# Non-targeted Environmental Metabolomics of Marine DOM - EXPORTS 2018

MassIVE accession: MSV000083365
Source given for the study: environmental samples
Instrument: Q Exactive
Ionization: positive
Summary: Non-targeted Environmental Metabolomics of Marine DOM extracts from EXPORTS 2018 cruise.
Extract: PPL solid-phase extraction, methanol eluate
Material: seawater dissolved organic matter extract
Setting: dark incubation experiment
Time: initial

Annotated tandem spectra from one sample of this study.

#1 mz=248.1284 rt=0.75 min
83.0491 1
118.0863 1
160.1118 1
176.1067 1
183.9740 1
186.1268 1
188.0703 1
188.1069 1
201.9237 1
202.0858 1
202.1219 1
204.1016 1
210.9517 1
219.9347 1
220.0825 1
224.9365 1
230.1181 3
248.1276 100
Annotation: Composition C14H18NO3+; not identified further.
Assigned peaks: 83.0491: C5H7O+ | 118.0863: C5H12NO2+ | 160.1118: C11H14N+ (C3H4O3 lost) | 176.1067: C11H14NO+ (C3H4O2 lost) | 186.1268: C13H16N+ (CH2O3 lost) | 188.0703: C11H10NO2+ (C3H8O lost) | 188.1069: C12H14NO+ (C2H4O2 lost) | 202.0858: C12H12NO2+ (C2H6O lost) | 202.1219: C13H16NO+ (CH2O2 lost) | 204.1016: C12H14NO2+ (C2H4O lost) | 230.1181: C14H16NO2+ (H2O lost) | 248.1276: C14H18NO3+ (precursor)

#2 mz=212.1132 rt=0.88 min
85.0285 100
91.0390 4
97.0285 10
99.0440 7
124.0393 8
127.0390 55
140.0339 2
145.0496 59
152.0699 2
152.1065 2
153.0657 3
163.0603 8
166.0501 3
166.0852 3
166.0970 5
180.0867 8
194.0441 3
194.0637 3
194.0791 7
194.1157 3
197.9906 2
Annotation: C7H18NO6+; most likely C7H14O6 as [M+NH4]+. No structure assigned. Likely class: Organooxygen compounds.
Assigned peaks: 85.0285: C4H5O2+ | 97.0285: C5H5O2+ | 99.0440: C5H7O2+ | 127.0390: C6H7O3+ (CH11NO3 lost) | 145.0496: C6H9O4+ (CH9NO2 lost) | 163.0603: C6H11O5+ (CH7NO lost) | 180.0867: C6H14NO5+ (CH4O lost)
Chance of each structure for C7H14O6 [M+NH4]+: Methyl beta-galactoside, COC1OC(CO)C(O)C(O)C1O (0.49) | 1-(5-hydroxy-4-methoxy-1,3-dioxan-2-yl)ethane-1,2-diol, COC1OC(C(O)CO)OCC1O (0.11) | something else (0.40)

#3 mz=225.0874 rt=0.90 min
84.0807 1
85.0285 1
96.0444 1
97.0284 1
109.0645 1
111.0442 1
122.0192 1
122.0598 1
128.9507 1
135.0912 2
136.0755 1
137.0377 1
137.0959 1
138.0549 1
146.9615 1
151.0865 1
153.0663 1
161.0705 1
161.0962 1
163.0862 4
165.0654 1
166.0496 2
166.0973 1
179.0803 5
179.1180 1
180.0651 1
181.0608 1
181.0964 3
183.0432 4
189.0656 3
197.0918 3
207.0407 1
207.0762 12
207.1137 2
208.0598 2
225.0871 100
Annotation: Composition C10H13N2O4+; not identified further.
Assigned peaks: 84.0807: C5H10N+ | 85.0285: C4H5O2+ | 96.0444: C5H6NO+ | 97.0284: C5H5O2+ | 109.0645: C7H9O+ | 111.0442: C6H7O2+ | 122.0598: C7H8NO+ | 135.0912: C8H11N2+ (C2H2O4 lost) | 136.0755: C8H10NO+ (C2H3NO3 lost) | 137.0959: C9H13O+ (CN2O3 lost) | 138.0549: C7H8NO2+ (C3H5NO2 lost) | 151.0865: C8H11N2O+ (C2H2O3 lost) | 153.0663: C7H9N2O2+ (C3H4O2 lost) | 161.0705: C9H9N2O+ (CH2O2 + H2O lost) | 163.0862: C9H11N2O+ (CH2O3 lost) | 165.0654: C8H9N2O2+ (C2H4O2 lost) | 166.0496: C8H8NO3+ (C2H5NO lost) | 180.0651: C9H10NO3+ (CH3NO lost) | 181.0608: C8H9N2O3+ (C2H4O lost) | 181.0964: C9H13N2O2+ (CO2 lost) | 189.0656: C10H9N2O2+ (2 H2O lost) | 197.0918: C9H13N2O3+ (CO lost) | 207.0762: C10H11N2O3+ (H2O lost) | 208.0598: C10H10NO4+ (NH3 lost) | 225.0871: C10H13N2O4+ (precursor)
